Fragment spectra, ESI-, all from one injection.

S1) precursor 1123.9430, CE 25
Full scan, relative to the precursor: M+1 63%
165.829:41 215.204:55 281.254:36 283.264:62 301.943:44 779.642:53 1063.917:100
Unknown. Eluted at 1057 s.

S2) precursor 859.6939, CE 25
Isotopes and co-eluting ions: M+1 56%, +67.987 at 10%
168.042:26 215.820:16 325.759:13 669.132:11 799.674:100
[M+HCOO]- of SM 42:1;O2, C47H95N2O6P (rule-based lipid annotation). Eluted at 1050 s.
Peaks:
799.674: C46H92N2O6P- loss of C2H4O2

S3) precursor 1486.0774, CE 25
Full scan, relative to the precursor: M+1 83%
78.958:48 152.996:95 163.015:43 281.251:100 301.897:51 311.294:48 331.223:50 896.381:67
No annotation. Eluted at 1052 s.

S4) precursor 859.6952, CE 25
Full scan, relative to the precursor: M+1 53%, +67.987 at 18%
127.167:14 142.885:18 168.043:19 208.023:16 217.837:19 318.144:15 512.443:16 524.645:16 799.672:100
SM 42:1;O2, C47H95N2O6P, [M+HCOO]-; sphingomyelin by its class-specific fragments. Eluted at 1042 s.
Peaks:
168.043: C4H11NO4P-
208.023: C2H11NO8P-
799.672: C46H92N2O6P- loss of C2H4O2

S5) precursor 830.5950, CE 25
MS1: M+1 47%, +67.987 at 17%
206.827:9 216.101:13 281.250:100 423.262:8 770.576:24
Head-group and chain ions give phosphatidylcholine: PC 18:1_18:1, C44H84NO8P, [M+HCOO]-. Double-bond positions are not determined. Eluted at 1040 s.
Peaks:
216.101: C6H19NO5P-
281.250: C18H33O2-

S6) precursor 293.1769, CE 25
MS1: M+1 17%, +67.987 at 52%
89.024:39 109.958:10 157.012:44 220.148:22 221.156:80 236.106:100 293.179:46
Ion C17H25O4-, likely [M-H]- of C17H26O4; structure open. Eluted at 1045 s.
Peaks:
89.024: C3H5O3-
220.148: C14H20O2-•
221.156: C14H21O2- loss of C3H4O2
236.106: C13H16O4-•
293.179: C17H25O4- (precursor)

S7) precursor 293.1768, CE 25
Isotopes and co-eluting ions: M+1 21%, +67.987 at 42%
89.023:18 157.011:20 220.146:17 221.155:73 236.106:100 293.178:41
Ion C17H25O4-, likely [M-H]- of C17H26O4; structure open. Eluted at 1053 s.
Peaks:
221.155: C14H21O2- loss of C3H4O2
236.106: C13H16O4-•
293.178: C17H25O4- (precursor)

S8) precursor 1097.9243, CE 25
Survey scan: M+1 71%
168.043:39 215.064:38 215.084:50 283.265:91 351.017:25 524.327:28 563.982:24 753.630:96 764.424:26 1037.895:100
Unassigned. Eluted at 1053 s.

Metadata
Organism: Homo sapiens
MS platform: ABI Sciex 6600 TripleTOF
Study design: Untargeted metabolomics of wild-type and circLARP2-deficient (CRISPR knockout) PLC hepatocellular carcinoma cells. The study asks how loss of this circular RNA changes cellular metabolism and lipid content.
Sample metadata: strain: PLC/PRF/5 (PLC) hepatocellular carcinoma cell line; genotype: circLARP2 knockout; material: Cultured cells; chromatography: HILIC; ACQUITY UPLC BEH Amide (100 x 2.1mm,1.7um)
Dataset: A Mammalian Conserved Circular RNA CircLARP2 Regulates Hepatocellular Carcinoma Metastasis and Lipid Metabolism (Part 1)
